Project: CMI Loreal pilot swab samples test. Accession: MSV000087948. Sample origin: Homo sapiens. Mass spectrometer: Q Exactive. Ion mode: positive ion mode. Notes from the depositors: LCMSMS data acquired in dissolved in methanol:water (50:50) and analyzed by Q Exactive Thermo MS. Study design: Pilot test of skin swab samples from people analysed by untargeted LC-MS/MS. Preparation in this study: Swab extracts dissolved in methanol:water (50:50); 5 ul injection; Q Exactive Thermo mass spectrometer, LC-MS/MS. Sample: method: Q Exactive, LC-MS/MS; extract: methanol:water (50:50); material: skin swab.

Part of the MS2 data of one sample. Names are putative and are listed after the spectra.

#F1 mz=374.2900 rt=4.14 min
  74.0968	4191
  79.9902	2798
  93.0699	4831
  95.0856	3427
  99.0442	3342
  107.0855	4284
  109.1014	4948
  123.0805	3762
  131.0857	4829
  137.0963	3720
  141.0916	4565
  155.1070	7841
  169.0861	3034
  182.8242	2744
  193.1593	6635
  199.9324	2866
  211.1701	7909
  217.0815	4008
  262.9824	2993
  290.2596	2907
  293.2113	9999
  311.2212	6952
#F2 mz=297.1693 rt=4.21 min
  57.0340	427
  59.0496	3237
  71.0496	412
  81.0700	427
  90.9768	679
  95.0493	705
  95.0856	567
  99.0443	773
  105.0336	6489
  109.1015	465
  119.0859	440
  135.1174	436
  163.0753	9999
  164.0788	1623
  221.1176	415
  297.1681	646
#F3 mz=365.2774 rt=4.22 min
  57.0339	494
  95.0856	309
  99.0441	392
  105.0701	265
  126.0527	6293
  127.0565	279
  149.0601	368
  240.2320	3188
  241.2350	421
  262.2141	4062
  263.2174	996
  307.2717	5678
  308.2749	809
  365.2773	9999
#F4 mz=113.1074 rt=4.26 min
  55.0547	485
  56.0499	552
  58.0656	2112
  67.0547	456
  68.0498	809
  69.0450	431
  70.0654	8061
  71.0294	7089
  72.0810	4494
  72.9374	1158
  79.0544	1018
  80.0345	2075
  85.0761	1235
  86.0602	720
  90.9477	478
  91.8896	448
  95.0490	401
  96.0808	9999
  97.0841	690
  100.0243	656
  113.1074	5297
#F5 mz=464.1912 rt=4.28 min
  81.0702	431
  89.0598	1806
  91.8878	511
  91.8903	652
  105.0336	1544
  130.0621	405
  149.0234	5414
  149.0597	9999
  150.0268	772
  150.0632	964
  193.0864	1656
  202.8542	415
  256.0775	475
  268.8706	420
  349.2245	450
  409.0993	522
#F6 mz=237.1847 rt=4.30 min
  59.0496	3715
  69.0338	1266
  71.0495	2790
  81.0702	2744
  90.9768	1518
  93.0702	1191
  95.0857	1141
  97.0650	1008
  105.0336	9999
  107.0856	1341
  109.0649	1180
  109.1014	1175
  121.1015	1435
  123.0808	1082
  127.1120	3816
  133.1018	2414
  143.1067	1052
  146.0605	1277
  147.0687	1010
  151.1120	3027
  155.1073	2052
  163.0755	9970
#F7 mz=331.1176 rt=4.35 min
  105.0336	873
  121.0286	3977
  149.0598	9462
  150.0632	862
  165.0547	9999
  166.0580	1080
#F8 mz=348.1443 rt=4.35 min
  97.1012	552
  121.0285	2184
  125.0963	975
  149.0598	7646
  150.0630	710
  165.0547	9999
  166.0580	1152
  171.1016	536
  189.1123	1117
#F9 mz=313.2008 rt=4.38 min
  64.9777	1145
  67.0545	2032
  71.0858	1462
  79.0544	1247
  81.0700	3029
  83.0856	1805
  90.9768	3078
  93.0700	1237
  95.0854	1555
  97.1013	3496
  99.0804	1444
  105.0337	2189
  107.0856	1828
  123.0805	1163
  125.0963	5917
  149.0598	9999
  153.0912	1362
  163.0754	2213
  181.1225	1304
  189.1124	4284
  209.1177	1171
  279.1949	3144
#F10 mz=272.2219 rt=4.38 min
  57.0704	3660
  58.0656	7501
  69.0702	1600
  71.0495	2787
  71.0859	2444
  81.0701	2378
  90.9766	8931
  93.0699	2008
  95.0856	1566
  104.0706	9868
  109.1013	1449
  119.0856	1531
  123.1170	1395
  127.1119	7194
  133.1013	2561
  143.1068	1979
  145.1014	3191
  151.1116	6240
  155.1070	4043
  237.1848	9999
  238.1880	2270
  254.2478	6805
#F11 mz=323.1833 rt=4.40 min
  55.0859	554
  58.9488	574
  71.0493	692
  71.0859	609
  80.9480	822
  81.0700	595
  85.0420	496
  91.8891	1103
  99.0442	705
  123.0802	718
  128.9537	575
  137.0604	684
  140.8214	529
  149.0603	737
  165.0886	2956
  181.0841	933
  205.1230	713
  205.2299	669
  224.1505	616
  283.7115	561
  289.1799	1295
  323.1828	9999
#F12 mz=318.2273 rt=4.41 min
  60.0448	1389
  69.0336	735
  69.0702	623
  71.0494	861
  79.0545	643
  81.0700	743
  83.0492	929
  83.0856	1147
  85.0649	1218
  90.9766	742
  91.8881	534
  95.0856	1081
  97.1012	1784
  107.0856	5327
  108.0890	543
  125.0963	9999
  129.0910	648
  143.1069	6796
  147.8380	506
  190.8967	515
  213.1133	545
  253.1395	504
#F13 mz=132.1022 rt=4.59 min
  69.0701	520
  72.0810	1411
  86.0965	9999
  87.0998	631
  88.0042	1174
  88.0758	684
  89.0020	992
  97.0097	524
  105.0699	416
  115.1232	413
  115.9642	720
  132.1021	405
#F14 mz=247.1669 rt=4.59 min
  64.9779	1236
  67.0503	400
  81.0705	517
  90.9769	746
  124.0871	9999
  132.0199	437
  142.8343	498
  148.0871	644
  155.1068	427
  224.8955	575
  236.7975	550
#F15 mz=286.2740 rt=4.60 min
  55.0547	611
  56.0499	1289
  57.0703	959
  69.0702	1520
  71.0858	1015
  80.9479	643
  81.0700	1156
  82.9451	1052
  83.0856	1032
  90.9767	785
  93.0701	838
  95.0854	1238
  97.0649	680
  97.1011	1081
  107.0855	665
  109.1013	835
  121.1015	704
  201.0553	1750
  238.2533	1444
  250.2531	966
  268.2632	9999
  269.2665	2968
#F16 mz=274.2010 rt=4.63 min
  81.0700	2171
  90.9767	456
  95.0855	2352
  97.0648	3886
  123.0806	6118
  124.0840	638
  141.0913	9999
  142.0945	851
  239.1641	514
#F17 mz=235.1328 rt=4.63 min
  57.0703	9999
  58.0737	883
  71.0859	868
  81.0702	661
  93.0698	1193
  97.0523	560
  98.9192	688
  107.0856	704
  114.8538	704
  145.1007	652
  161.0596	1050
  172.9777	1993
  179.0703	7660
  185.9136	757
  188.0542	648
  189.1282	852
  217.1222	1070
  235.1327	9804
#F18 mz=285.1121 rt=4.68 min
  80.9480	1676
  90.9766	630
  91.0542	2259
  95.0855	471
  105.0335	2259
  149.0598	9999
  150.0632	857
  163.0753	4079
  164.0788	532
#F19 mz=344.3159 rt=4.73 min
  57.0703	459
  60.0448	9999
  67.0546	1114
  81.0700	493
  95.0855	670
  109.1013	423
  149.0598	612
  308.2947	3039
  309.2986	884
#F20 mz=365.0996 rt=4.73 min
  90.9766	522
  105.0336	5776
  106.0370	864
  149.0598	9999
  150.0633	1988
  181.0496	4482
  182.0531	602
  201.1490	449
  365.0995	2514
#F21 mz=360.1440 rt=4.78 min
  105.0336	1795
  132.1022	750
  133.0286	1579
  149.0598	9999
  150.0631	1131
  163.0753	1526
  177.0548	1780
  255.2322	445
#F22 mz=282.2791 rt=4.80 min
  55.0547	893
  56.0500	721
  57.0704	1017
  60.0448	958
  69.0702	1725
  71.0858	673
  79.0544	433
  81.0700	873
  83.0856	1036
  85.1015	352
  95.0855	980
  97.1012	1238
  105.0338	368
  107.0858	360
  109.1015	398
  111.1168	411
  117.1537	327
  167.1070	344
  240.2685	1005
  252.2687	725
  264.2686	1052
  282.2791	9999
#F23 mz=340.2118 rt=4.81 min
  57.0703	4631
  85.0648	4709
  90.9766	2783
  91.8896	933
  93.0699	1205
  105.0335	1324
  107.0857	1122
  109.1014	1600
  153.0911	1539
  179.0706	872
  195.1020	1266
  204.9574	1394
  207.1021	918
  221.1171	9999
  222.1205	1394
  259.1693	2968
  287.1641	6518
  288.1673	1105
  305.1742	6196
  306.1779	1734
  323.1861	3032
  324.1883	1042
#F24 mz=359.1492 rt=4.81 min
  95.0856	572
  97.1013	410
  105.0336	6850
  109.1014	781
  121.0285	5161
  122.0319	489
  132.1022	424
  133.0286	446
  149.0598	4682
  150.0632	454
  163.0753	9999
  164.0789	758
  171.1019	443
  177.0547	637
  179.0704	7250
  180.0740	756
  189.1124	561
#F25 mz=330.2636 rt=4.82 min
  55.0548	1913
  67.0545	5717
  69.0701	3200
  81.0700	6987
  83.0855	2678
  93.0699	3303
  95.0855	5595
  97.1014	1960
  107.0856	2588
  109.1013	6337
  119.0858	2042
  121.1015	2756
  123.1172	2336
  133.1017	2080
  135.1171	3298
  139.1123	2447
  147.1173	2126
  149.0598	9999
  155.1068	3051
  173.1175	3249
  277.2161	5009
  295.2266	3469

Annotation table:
F1 (374.2900): Composition C20H40NO5+; not identified further.
Assigned peaks: 79.9902 = C4O2+• | 93.0699 = C7H9+ | 95.0856 = C7H11+ | 99.0442 = C5H7O2+ | 107.0855 = C8H11+ | 109.1014 = C8H13+ | 123.0805 = C8H11O+ | 131.0857 = C10H11+ | 137.0963 = C9H13O+ | 141.0916 = C8H13O2+ | 155.1070 = C9H15O2+ | 169.0861 = C9H13O3+ | 193.1593 = C13H21O+ | 211.1701 = C13H23O2+ | 293.2113 = C18H29O3+ loss of C2H11NO2 | 311.2212 = C18H31O4+ loss of C2H9NO
F2 (297.1693): Likely formula C16H24O5 ([M+H]+, ion C16H25O5+). Class: Benzene and substituted derivatives.
Chance of each structure for C16H24O5 [M+H]+: CC(CO)OCC(C)OCC(C)OC(=O)c1ccccc1 (0.19) | 2-[2-(2-hydroxypropoxy)propoxy]propyl benzoate, CC(O)COC(C)COC(C)COC(=O)c1ccccc1 (0.05) | other (0.76)
Assigned peaks: 57.0340 = C3H5O+ | 59.0496 = C3H7O+ | 71.0496 = C4H7O+ | 81.0700 = C6H9+ | 95.0493 = C6H7O+ | 95.0856 = C7H11+ | 99.0443 = C5H7O2+ | 105.0336 = C7H5O+ | 109.1015 = C8H13+ | 119.0859 = C9H11+ | 135.1174 = C10H15+ | 163.0753 = C10H11O2+ | 221.1176 = C13H17O3+ loss of C3H8O2 | 297.1681 = precursor
F3 (365.2774): Lauramidopropyl betaine, CCCCCCCCCCCC(=O)NCCC[N+](C)(C)CC(=O)[O-] or a close isomer (C19H38N2O3, [M+Na]+). Class: Carboxylic acids and derivatives.
Chance of each structure for C19H38N2O3 [M+Na]+: Lauramidopropyl betaine, CCCCCCCCCCCC(=O)NCCC[N+](C)(C)CC(=O)[O-] (0.91) | other (0.09)
Assigned peaks: 57.0339 = C3H5O+ | 95.0856 = C7H11+ | 99.0441 = C5H7O2+ | 105.0701 = C8H9+ | 126.0527 = C4H9NNaO2+ | 149.0601 = C9H9O2+ | 240.2320 = C15H30NO+ | 262.2141 = C15H29NNaO+ | 307.2717 = C17H36N2NaO+ loss of C2H2O2 | 365.2773 = precursor
F4 (113.1074): Composition C6H13N2+; not identified further.
Assigned peaks: 55.0547 = C4H7+ loss of C2H6N2 | 56.0499 = C3H6N+ loss of C3H7N | 58.0656 = C3H8N+ loss of C3H5N | 67.0547 = C5H7+ loss of CH6N2 | 68.0498 = C4H6N+ loss of C2H7N | 69.0450 = C3H5N2+ loss of C3H8 | 70.0654 = C4H8N+ loss of C2H5N | 72.0810 = C4H10N+ loss of C2H3N | 85.0761 = C4H9N2+ loss of C2H4 | 96.0808 = C6H10N+ loss of NH3 | 113.1074 = precursor
F5 (464.1912): Likely formula C23H26O9 ([M+NH4]+, ion C23H30NO9+). Class: Benzene and substituted derivatives.
Chance of each structure for C23H26O9 [M+NH4]+: O=C(OCCOCCOC(=O)c1ccccc1C(=O)OCCOCCO)c1ccccc1 (in silico) (0.23) | other (0.77)
Assigned peaks: 81.0702 = C6H9+ | 89.0598 = C4H9O2+ | 105.0336 = C7H5O+ | 149.0234 = C8H5O3+ | 149.0597 = C9H9O2+ | 193.0864 = C11H13O3+
F6 (237.1847): Likely formula C15H24O2 ([M+H]+, ion C15H25O2+).
Assigned peaks: 59.0496 = C3H7O+ | 69.0338 = C4H5O+ | 71.0495 = C4H7O+ | 81.0702 = C6H9+ | 93.0702 = C7H9+ | 95.0857 = C7H11+ | 97.0650 = C6H9O+ | 105.0336 = C7H5O+ | 107.0856 = C8H11+ | 109.0649 = C7H9O+ | 109.1014 = C8H13+ | 121.1015 = C9H13+ | 123.0808 = C8H11O+ | 127.1120 = C8H15O+ | 133.1018 = C10H13+ | 143.1067 = C8H15O2+ loss of C7H10 | 151.1120 = C10H15O+ loss of C5H10O | 155.1073 = C9H15O2+ loss of C6H10
F7 (331.1176): Likely formula C18H18O6 ([M+H]+, ion C18H19O6+).
Chance of each structure for C18H18O6 [M+H]+: O=C(OCCOCCOC(=O)c1ccc(O)cc1)c1ccccc1 (in silico) (0.15) | O=C(OCCOCCOC(=O)c1ccccc1O)c1ccccc1 (in silico) (0.03) | other (0.82)
Assigned peaks: 105.0336 = C7H5O+ | 121.0286 = C7H5O2+ | 149.0598 = C9H9O2+ | 165.0547 = C9H9O3+
F8 (348.1443): Likely formula C18H18O6 ([M+NH4]+, ion C18H22NO6+). Estimated probability 0.98.
Chance of each structure for C18H18O6 [M+NH4]+: O=C(OCCOCCOC(=O)c1ccc(O)cc1)c1ccccc1 (in silico) (0.06) | O=C(OCCOCCOC(=O)c1ccccc1O)c1ccccc1 (in silico) (0.04) | other (0.90)
Assigned peaks: 97.1012 = C7H13+ | 121.0285 = C7H5O2+ | 125.0963 = C8H13O+ | 149.0598 = C9H9O2+ | 165.0547 = C9H9O3+ | 171.1016 = C9H15O3+ | 189.1123 = C9H17O4+
F9 (313.2008): Best ion formula, uncertain: C17H29O5+.
Assigned peaks: 67.0545 = C5H7+ | 71.0858 = C5H11+ | 79.0544 = C6H7+ | 81.0700 = C6H9+ | 83.0856 = C6H11+ | 93.0700 = C7H9+ | 95.0854 = C7H11+ | 97.1013 = C7H13+ | 99.0804 = C6H11O+ | 105.0337 = C7H5O+ | 107.0856 = C8H11+ | 123.0805 = C8H11O+ | 125.0963 = C8H13O+ | 149.0598 = C9H9O2+ | 153.0912 = C9H13O2+ | 163.0754 = C10H11O2+ | 181.1225 = C11H17O2+ | 189.1124 = C9H17O4+ | 209.1177 = C12H17O3+
F10 (272.2219): Composition C15H30NO3+; not identified further.
Assigned peaks: 57.0704 = C4H9+ | 69.0702 = C5H9+ | 71.0495 = C4H7O+ | 71.0859 = C5H11+ | 81.0701 = C6H9+ | 93.0699 = C7H9+ | 95.0856 = C7H11+ | 109.1013 = C8H13+ | 119.0856 = C9H11+ | 123.1170 = C9H15+ | 127.1119 = C8H15O+ | 133.1013 = C10H13+ | 143.1068 = C8H15O2+ | 145.1014 = C11H13+ | 155.1070 = C9H15O2+ | 237.1848 = C15H25O2+ loss of H2O + NH3
F11 (323.1833): Likely formula C16H28O5 ([M+Na]+, ion C16H28NaO5+). This ion alone may not settle the call. Estimated probability 0.92.
Assigned peaks: 71.0493 = C4H7O+ | 71.0859 = C5H11+ | 81.0700 = C6H9+ | 99.0442 = C5H7O2+ | 123.0802 = C8H11O+ | 137.0604 = C8H9O2+ | 149.0603 = C9H9O2+ | 165.0886 = C8H14NaO2+ | 181.0841 = C8H14NaO3+ | 205.1230 = C13H17O2+ | 323.1828 = precursor
F12 (318.2273): Likely formula C16H28O5 ([M+NH4]+, ion C16H32NO5+).
Assigned peaks: 69.0336 = C4H5O+ | 69.0702 = C5H9+ | 71.0494 = C4H7O+ | 79.0545 = C6H7+ | 81.0700 = C6H9+ | 83.0492 = C5H7O+ | 83.0856 = C6H11+ | 85.0649 = C5H9O+ | 95.0856 = C7H11+ | 97.1012 = C7H13+ | 107.0856 = C8H11+ | 125.0963 = C8H13O+ | 129.0910 = C7H13O2+ | 143.1069 = C8H15O2+
F13 (132.1022): Likely formula C6H13NO2 ([M+H]+, ion C6H14NO2+). Class: Carboxylic acids and derivatives.
Chance of each structure for C6H13NO2 [M+H]+: Leucine, CC(C)CC(N)C(=O)O (0.45) | Isoleucine, CCC(C)C(N)C(=O)O (0.05) | other (0.50)
Assigned peaks: 69.0701 = C5H9+ loss of CH5NO2 | 72.0810 = C4H10N+ loss of C2H4O2 | 86.0965 = C5H12N+ loss of CH2O2 | 88.0758 = C4H10NO+ loss of C2H4O | 132.1021 = precursor
F14 (247.1669): Composition C12H19N6+; not identified further.
Assigned peaks: 81.0705 = C6H9+ | 124.0871 = C6H10N3+ | 148.0871 = C8H10N3+ loss of C4H9N3
F15 (286.2740): Likely formula C17H35NO2 ([M+H]+, ion C17H36NO2+).
Assigned peaks: 55.0547 = C4H7+ | 56.0499 = C3H6N+ | 57.0703 = C4H9+ | 69.0702 = C5H9+ | 71.0858 = C5H11+ | 81.0700 = C6H9+ | 83.0856 = C6H11+ | 93.0701 = C7H9+ | 95.0854 = C7H11+ | 97.0649 = C6H9O+ | 97.1011 = C7H13+ | 107.0855 = C8H11+ | 109.1013 = C8H13+ | 121.1015 = C9H13+ | 238.2533 = C16H32N+ loss of CH4O2 | 250.2531 = C17H32N+ loss of 2 H2O | 268.2632 = C17H34NO+ loss of H2O
F16 (274.2010): Likely formula C14H24O4 ([M+NH4]+, ion C14H28NO4+). Estimated probability 0.99.
Assigned peaks: 81.0700 = C6H9+ | 95.0855 = C7H11+ | 97.0648 = C6H9O+ | 123.0806 = C8H11O+ | 141.0913 = C8H13O2+ | 239.1641 = C14H23O3+ loss of H2O + NH3
F17 (235.1328): Composition C14H19O3+; not identified further.
Assigned peaks: 57.0703 = C4H9+ | 71.0859 = C5H11+ | 81.0702 = C6H9+ | 93.0698 = C7H9+ | 107.0856 = C8H11+ | 145.1007 = C11H13+ loss of C3H6O3 | 161.0596 = C10H9O2+ loss of C4H10O | 179.0703 = C10H11O3+ loss of C4H8 | 189.1282 = C13H17O+ loss of CH2O2 | 217.1222 = C14H17O2+ loss of H2O | 235.1327 = precursor
F18 (285.1121): Likely formula C17H16O4 ([M+H]+, ion C17H17O4+). Estimated probability 0.97.
Chance of each structure for C17H16O4 [M+H]+: 2-(2-phenylacetyl)oxyethyl benzoate, O=C(Cc1ccccc1)OCCOC(=O)c1ccccc1 (0.51) | other (0.49)
Assigned peaks: 91.0542 = C7H7+ | 95.0855 = C7H11+ | 105.0335 = C7H5O+ | 149.0598 = C9H9O2+ | 163.0753 = C10H11O2+
F19 (344.3159): Likely formula C20H41NO3 ([M+H]+, ion C20H42NO3+). Estimated probability 0.94.
Assigned peaks: 57.0703 = C4H9+ | 60.0448 = C2H6NO+ | 67.0546 = C5H7+ | 81.0700 = C6H9+ | 95.0855 = C7H11+ | 109.1013 = C8H13+ | 308.2947 = C20H38NO+ loss of 2 H2O
F20 (365.0996): Likely formula C19H18O6 ([M+Na]+, ion C19H18NaO6+). This ion alone may not settle the call. Estimated probability 0.92.
Assigned peaks: 105.0336 = C7H5O+ | 149.0598 = C9H9O2+ | 181.0496 = C9H9O4+ | 365.0995 = precursor
F21 (360.1440): Likely formula C19H18O6 ([M+NH4]+, ion C19H22NO6+). Class: Benzene and substituted derivatives. Estimated probability 0.98.
Chance of each structure for C19H18O6 [M+NH4]+: 2-[2-(2-oxo-2-phenylacetyl)oxyethoxy]ethyl benzoate, O=C(OCCOCCOC(=O)c1ccccc1)C(=O)c1ccccc1 (0.10) | O=Cc1ccc(C(=O)OCCOCCOC(=O)c2ccccc2)cc1 (in silico) (0.04) | other (0.86)
Assigned peaks: 105.0336 = C7H5O+ | 133.0286 = C8H5O2+ | 149.0598 = C9H9O2+ | 163.0753 = C10H11O2+ | 177.0548 = C10H9O3+
F22 (282.2791): Composition C18H36NO+; not identified further.
Assigned peaks: 55.0547 = C4H7+ | 56.0500 = C3H6N+ | 57.0704 = C4H9+ | 60.0448 = C2H6NO+ | 69.0702 = C5H9+ | 71.0858 = C5H11+ | 79.0544 = C6H7+ | 81.0700 = C6H9+ | 83.0856 = C6H11+ | 85.1015 = C6H13+ | 95.0855 = C7H11+ | 97.1012 = C7H13+ | 107.0858 = C8H11+ | 109.1015 = C8H13+ | 111.1168 = C8H15+ | 240.2685 = C16H34N+ loss of C2H2O | 252.2687 = C17H34N+ loss of CH2O | 264.2686 = C18H34N+ loss of H2O | 282.2791 = precursor
F23 (340.2118): Likely formula C18H26O5 ([M+NH4]+, ion C18H30NO5+). Estimated probability 0.95.
Assigned peaks: 57.0703 = C4H9+ | 85.0648 = C5H9O+ | 93.0699 = C7H9+ | 105.0335 = C7H5O+ | 107.0857 = C8H11+ | 109.1014 = C8H13+ | 153.0911 = C9H13O2+ | 179.0706 = C10H11O3+ | 195.1020 = C11H15O3+ | 207.1021 = C12H15O3+ | 221.1171 = C13H17O3+ | 259.1693 = C17H23O2+ loss of CH7NO3 | 287.1641 = C18H23O3+ loss of 2 H2O + NH3 | 305.1742 = C18H25O4+ loss of H2O + NH3 | 323.1861 = C18H27O5+ loss of NH3
F24 (359.1492): Likely formula C20H22O6 ([M+H]+, ion C20H23O6+). Class: Benzene and substituted derivatives. Estimated probability 0.96.
Assigned peaks: 95.0856 = C7H11+ | 97.1013 = C7H13+ | 105.0336 = C7H5O+ | 109.1014 = C8H13+ | 121.0285 = C7H5O2+ | 133.0286 = C8H5O2+ | 149.0598 = C9H9O2+ | 163.0753 = C10H11O2+ | 171.1019 = C9H15O3+ | 177.0547 = C10H9O3+ | 179.0704 = C10H11O3+ | 189.1124 = C9H17O4+
F25 (330.2636): Likely formula C18H32O4 ([M+NH4]+, ion C18H36NO4+).
Assigned peaks: 55.0548 = C4H7+ | 67.0545 = C5H7+ | 69.0701 = C5H9+ | 81.0700 = C6H9+ | 83.0855 = C6H11+ | 93.0699 = C7H9+ | 95.0855 = C7H11+ | 97.1014 = C7H13+ | 107.0856 = C8H11+ | 109.1013 = C8H13+ | 119.0858 = C9H11+ | 121.1015 = C9H13+ | 123.1172 = C9H15+ | 133.1017 = C10H13+ | 135.1171 = C10H15+ | 139.1123 = C9H15O+ | 147.1173 = C11H15+ | 149.0598 = C9H9O2+ | 155.1068 = C9H15O2+ | 173.1175 = C9H17O3+ | 277.2161 = C18H29O2+ loss of 2 H2O + NH3 | 295.2266 = C18H31O3+ loss of H2O + NH3
